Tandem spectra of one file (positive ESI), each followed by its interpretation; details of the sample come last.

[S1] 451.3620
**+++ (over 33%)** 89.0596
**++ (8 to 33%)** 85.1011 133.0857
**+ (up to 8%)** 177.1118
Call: Ion formula C24H51O7+; adduct and structure open. Class: Organooxygen compounds. It comes off at 394 s.
Fragment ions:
  85.1011 C6H13+

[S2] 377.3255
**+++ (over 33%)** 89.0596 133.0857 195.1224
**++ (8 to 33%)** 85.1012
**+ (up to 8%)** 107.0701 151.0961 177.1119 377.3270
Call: Ion formula C21H45O5+; adduct and structure open. Class: Organooxygen compounds. It comes off at 406 s.
Fragment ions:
  377.3270 precursor
  195.1224 C8H19O5+
  151.0961 C6H15O4+
  107.0701 C4H11O3+
  85.1012 C6H13+

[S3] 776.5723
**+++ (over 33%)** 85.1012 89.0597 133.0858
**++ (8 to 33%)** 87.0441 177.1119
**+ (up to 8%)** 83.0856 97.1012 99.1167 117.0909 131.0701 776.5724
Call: Likely formula C38H78O14 ([M+NH4]+, ion C38H82NO14+). Class: Organooxygen compounds. It comes off at 386 s.
Fragment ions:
  776.5724 precursor
  177.1119 C8H17O4+
  117.0909 C6H13O2+
  89.0597 C4H9O2+
  87.0441 C4H7O2+
  85.1012 C6H13+
Possible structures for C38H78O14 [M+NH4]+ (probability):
  CCCCCCCCCCCCOCCOCCOCCOCCOCCOCCOCCOCCOCCOCCOCCOCCOCCO, p=30%
  other, p=70%

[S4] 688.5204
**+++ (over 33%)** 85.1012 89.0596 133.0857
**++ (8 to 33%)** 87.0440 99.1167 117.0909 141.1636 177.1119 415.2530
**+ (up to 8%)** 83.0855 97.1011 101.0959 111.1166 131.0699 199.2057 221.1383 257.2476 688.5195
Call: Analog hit: Polidocanol | CCCCCCCCCCCCOCCOCCOCCOCCOCCOCCOCCOCCOCCO | [M+NH4]+ | delta +88.0524 | +C4H8O2. That gives C34H70O12 ([M+NH4]+). Treat the relationship as a lead only. It comes off at 386 s.
Fragment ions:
  688.5195 precursor
  415.2530 C18H39O10+
  257.2476 C16H33O2+
  221.1383 C10H21O5+
  177.1119 C8H17O4+
  131.0699 C6H11O3+
  117.0909 C6H13O2+
  111.1166 C8H15+
  99.1167 C7H15+
  97.1011 C7H13+
  89.0596 C4H9O2+
  87.0440 C4H7O2+
  85.1012 C6H13+
  83.0855 C6H11+

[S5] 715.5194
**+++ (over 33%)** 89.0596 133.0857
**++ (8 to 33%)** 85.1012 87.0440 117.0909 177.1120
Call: Ion formula C36H75O13+; adduct and structure open. It comes off at 388 s.
Fragment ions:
  177.1120 C8H17O4+
  117.0909 C6H13O2+
  89.0596 C4H9O2+
  87.0440 C4H7O2+
  85.1012 C6H13+

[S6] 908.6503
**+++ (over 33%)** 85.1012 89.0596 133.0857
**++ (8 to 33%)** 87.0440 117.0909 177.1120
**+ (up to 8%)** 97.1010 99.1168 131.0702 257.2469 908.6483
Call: Likely formula C44H90O17 ([M+NH4]+, ion C44H94NO17+). Class: Organooxygen compounds. It comes off at 383 s.
Fragment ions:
  908.6483 precursor
  177.1120 C8H17O4+
  131.0702 C6H11O3+
  117.0909 C6H13O2+
  89.0596 C4H9O2+
  87.0440 C4H7O2+
  85.1012 C6H13+
Possible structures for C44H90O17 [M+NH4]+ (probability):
  CCCCCCCCCCCCOCCOCCOCCOCCOCCOCCOCCOCCOCCOCCOCCOCCOCCOCCOCCOCCO, p=30%
  other, p=70%

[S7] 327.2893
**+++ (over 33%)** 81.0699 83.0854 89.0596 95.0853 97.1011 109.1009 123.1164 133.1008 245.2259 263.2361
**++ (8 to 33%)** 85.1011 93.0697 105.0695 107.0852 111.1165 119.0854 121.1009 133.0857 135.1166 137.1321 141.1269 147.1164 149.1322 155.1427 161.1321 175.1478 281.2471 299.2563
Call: Level 3: related to FA 18:2 ethyl ester, with +H2O (+18.0106 Da). Ion formula C20H39O3+. Reads as water added: a hydrated form, or a less dehydrated ion of the same compound. Treat the relationship as a lead only. It comes off at 394 s.
Fragment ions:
  281.2471 C18H33O2+ loss of C2H6O
  263.2361 C18H31O+ loss of C2H8O2
  245.2259 C18H29+ loss of C2H10O3
  175.1478 C13H19+
  161.1321 C12H17+
  155.1427 C10H19O+
  149.1322 C11H17+
  147.1164 C11H15+
  141.1269 C9H17O+
  137.1321 C10H17+
  135.1166 C10H15+
  123.1164 C9H15+
  121.1009 C9H13+
  119.0854 C9H11+
  111.1165 C8H15+
  109.1009 C8H13+
  107.0852 C8H11+
  105.0695 C8H9+
  97.1011 C7H13+
  95.0853 C7H11+
  93.0697 C7H9+
  85.1011 C6H13+
  83.0854 C6H11+
  81.0699 C6H9+

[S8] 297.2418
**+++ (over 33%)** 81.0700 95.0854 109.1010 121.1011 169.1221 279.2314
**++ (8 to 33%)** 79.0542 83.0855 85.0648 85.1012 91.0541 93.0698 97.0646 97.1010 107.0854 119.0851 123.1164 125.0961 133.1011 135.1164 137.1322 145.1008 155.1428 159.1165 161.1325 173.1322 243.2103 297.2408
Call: Ion formula C18H33O3+; adduct and structure open. It comes off at 378 s.
Fragment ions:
  297.2408 precursor
  279.2314 C18H31O2+ loss of H2O
  243.2103 C18H27+ loss of 3 H2O
  169.1221 C10H17O2+
  161.1325 C12H17+
  159.1165 C12H15+
  155.1428 C10H19O+
  145.1008 C11H13+
  137.1322 C10H17+
  135.1164 C10H15+
  125.0961 C8H13O+
  123.1164 C9H15+
  121.1011 C9H13+
  119.0851 C9H11+
  109.1010 C8H13+
  107.0854 C8H11+
  97.1010 C7H13+
  97.0646 C6H9O+
  95.0854 C7H11+
  93.0698 C7H9+
  91.0541 C7H7+
  85.1012 C6H13+
  85.0648 C5H9O+
  83.0855 C6H11+
  81.0700 C6H9+
  79.0542 C6H7+

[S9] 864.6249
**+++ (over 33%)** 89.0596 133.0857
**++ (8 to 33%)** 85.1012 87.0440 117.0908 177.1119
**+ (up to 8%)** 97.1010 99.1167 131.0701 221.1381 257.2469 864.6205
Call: Likely formula C42H86O16 ([M+NH4]+, ion C42H90NO16+). Class: Organooxygen compounds. It comes off at 384 s.
Fragment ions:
  864.6205 precursor
  257.2469 C16H33O2+
  177.1119 C8H17O4+
  131.0701 C6H11O3+
  117.0908 C6H13O2+
  89.0596 C4H9O2+
  87.0440 C4H7O2+
  85.1012 C6H13+
Possible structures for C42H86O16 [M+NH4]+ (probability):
  CCCCCCCCCCCCOCCOCCOCCOCCOCCOCCOCCOCCOCCOCCOCCOCCOCCOCCOCCO, p=30%
  other, p=70%

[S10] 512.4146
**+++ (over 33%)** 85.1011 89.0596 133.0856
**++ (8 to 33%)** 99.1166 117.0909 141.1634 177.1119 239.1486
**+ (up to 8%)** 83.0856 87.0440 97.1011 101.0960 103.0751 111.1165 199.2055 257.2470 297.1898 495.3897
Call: Likely formula C26H54O8 ([M+NH4]+, ion C26H58NO8+). Class: Organooxygen compounds. It comes off at 390 s.
Fragment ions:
  297.1898 C13H29O7+
  239.1486 C10H23O6+
  177.1119 C8H17O4+
  141.1634 C10H21+
  117.0909 C6H13O2+
  99.1166 C7H15+
  97.1011 C7H13+
  89.0596 C4H9O2+
  87.0440 C4H7O2+
  85.1011 C6H13+
  83.0856 C6H11+
Possible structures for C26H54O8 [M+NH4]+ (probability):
  CCCCCCCCCCOCC(C)OCC(C)OCCOCCOCCOCCOCCO (in silico), p=19%
  Dodecylheptaglycol, CCCCCCCCCCCCOCCOCCOCCOCCOCCOCCOCCO, p=3%
  other, p=78%

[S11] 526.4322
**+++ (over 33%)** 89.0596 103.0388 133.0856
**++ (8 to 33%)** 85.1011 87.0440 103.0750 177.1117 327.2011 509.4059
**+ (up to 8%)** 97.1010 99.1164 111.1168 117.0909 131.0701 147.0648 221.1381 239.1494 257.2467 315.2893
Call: Likely formula C27H56O8 ([M+NH4]+, ion C27H60NO8+). Class: Organooxygen compounds. It comes off at 392 s.
Fragment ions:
  327.2011 C14H31O8+
  147.0648 C6H11O4+
  117.0909 C6H13O2+
  111.1168 C8H15+
  103.0750 C5H11O2+
  103.0388 C4H7O3+
  87.0440 C4H7O2+
  85.1011 C6H13+
Possible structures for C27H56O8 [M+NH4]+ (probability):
  CCCCCCCCCCCCCOCCOCCOCCOCCOCCOCCOCCO, p=19%
  CCCCCCCCCCCC(C)OCCOCCOCCOCCOCCOCCOCCO (in silico), p=10%
  other, p=71%

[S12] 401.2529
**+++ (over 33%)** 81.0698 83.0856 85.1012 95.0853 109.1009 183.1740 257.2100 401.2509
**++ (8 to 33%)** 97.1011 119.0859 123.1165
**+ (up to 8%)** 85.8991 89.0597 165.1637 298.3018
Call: Precursor ion composition C21H37O7+; no structure assigned. It comes off at 391 s.
Fragment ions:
  401.2509 precursor
  257.2100 C15H29O3+
  183.1740 C12H23O+
  165.1637 C12H21+
  123.1165 C9H15+
  119.0859 C9H11+
  109.1009 C8H13+
  97.1011 C7H13+
  95.0853 C7H11+
  89.0597 C4H9O2+
  85.1012 C6H13+
  83.0856 C6H11+
  81.0698 C6H9+

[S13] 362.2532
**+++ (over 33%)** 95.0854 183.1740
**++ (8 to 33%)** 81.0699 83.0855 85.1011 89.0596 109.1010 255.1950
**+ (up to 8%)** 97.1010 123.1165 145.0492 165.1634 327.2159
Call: Ion formula C18H36NO6+; adduct and structure open. It comes off at 410 s.
Fragment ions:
  327.2159 C18H31O5+ loss of H2O + NH3
  255.1950 C15H27O3+
  183.1740 C12H23O+
  165.1634 C12H21+
  145.0492 C6H9O4+
  123.1165 C9H15+
  109.1010 C8H13+
  97.1010 C7H13+
  95.0854 C7H11+
  89.0596 C4H9O2+
  85.1011 C6H13+
  83.0855 C6H11+
  81.0699 C6H9+

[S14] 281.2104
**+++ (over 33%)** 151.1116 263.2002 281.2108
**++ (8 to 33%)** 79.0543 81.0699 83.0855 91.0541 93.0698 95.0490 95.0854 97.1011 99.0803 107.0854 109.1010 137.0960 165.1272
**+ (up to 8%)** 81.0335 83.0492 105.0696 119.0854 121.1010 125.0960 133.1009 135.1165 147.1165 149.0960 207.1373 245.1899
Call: Level 3: related to FA 18:2;O, with -CH4 (-16.0313 Da). So [M+H]+ of C17H28O3. The formula is firmer than the structure. It comes off at 385 s.
Fragment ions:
  281.2108 precursor
  263.2002 C17H27O2+ loss of H2O
  245.1899 C17H25O+ loss of 2 H2O
  207.1373 C13H19O2+ loss of C4H10O
  165.1272 C11H17O+
  151.1116 C10H15O+
  149.0960 C10H13O+
  147.1165 C11H15+
  137.0960 C9H13O+
  135.1165 C10H15+
  121.1010 C9H13+
  119.0854 C9H11+
  109.1010 C8H13+
  107.0854 C8H11+
  105.0696 C8H9+
  99.0803 C6H11O+
  97.1011 C7H13+
  95.0854 C7H11+
  95.0490 C6H7O+
  93.0698 C7H9+
  91.0541 C7H7+
  83.0855 C6H11+
  83.0492 C5H7O+
  81.0699 C6H9+
  79.0543 C6H7+

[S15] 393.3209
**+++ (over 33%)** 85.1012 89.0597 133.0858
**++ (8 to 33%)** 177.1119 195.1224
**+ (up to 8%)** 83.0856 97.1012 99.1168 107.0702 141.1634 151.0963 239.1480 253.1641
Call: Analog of Laureth-5 (CCCCCCCCCCCCOCCOCCOCCOCCOCCO); mass difference -14.0157, -CH2. So [M+H]+ of C21H44O6. The link is tentative. It comes off at 375 s.
Fragment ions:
  239.1480 C10H23O6+
  195.1224 C8H19O5+
  151.0963 C6H15O4+
  99.1168 C7H15+
  97.1012 C7H13+
  85.1012 C6H13+
  83.0856 C6H11+

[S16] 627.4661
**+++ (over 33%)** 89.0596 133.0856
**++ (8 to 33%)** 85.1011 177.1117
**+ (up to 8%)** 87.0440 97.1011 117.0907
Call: Ion formula C32H67O11+; adduct and structure open. It comes off at 392 s.
Fragment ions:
  177.1117 C8H17O4+
  117.0907 C6H13O2+
  89.0596 C4H9O2+
  87.0440 C4H7O2+
  85.1011 C6H13+

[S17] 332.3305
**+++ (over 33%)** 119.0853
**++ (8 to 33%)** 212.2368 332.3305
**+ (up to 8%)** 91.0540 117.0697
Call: Ion formula C23H42N+; adduct and structure open. It comes off at 390 s.
Fragment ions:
  332.3305 precursor
  212.2368 C14H30N+
  119.0853 C9H11+
  117.0697 C9H9+
  91.0540 C7H7+

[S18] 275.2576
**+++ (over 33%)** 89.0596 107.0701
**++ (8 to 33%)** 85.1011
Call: Likely formula C16H34O3 ([M+H]+, ion C16H35O3+). Class: Organooxygen compounds. It comes off at 399 s.
Fragment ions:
  107.0701 C4H11O3+
  85.1011 C6H13+
Possible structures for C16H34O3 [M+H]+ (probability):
  2-(2-dodecoxyethoxy)ethanol, CCCCCCCCCCCCOCCOCCO, p=57%
  other, p=43%

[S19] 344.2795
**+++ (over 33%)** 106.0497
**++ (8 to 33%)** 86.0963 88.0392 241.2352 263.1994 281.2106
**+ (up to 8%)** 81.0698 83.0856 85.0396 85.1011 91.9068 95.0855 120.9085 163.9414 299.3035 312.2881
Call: Tentative: Ser-C16:0 (C19H37NO4, [M+H]+), CCCCCCCCCCCCCCCC(=O)NC(CO)C(=O)O, or a close isomer. Branching and double-bond position are not determined by this spectrum. It comes off at 386 s.
Fragment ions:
  106.0497 C3H8NO3+
  95.0855 C7H11+
  88.0392 C3H6NO2+
  85.1011 C6H13+
  83.0856 C6H11+
  81.0698 C6H9+

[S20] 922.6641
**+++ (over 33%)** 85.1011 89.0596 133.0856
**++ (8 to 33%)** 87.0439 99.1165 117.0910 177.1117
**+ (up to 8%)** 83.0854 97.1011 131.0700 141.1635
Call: Likely formula C45H92O17 ([M+NH4]+, ion C45H96NO17+). It comes off at 400 s.
Fragment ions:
  177.1117 C8H17O4+
  141.1635 C10H21+
  117.0910 C6H13O2+
  99.1165 C7H15+
  97.1011 C7H13+
  89.0596 C4H9O2+
  87.0439 C4H7O2+
  85.1011 C6H13+
  83.0854 C6H11+
Possible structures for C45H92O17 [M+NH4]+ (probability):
  CCCCCCCCCCOCC(C)OCC(C)OCC(C)OCCOCCOCCOCCOCCOCCOCCOCCOCCOCCOCCOCCOCCO (in silico), p=17%
  other, p=83%

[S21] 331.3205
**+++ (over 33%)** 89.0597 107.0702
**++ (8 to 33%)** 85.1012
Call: Ion formula C20H43O3+; adduct and structure open. Possibly formed in the source. It comes off at 377 s.
Fragment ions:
  107.0702 C4H11O3+
  85.1012 C6H13+

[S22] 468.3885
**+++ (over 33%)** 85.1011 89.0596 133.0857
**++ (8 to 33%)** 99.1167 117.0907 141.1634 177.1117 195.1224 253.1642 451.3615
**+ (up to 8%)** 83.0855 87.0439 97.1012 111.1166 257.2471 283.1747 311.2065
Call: Likely formula C24H50O7 ([M+NH4]+, ion C24H54NO7+). Class: Organooxygen compounds. It comes off at 392 s.
Fragment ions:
  451.3615 C24H51O7+ loss of NH3
  311.2065 C14H31O7+
  257.2471 C16H33O2+
  253.1642 C11H25O6+
  195.1224 C8H19O5+
  141.1634 C10H21+
  117.0907 C6H13O2+
  99.1167 C7H15+
  97.1012 C7H13+
  87.0439 C4H7O2+
  85.1011 C6H13+
  83.0855 C6H11+
Possible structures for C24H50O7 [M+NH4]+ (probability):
  CCCCCCCCCCOCC(C)OCC(C)OCCOCCOCCOCCO (in silico), p=15%
  other, p=85%

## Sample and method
Study organism: Homo sapiens
Mass spectrometer: Q Exactive
Preparation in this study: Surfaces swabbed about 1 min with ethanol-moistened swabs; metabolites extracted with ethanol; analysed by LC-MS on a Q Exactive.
Extract: ethanol
Setting: house
Material: surface swab
Study: Homechem LCMS data
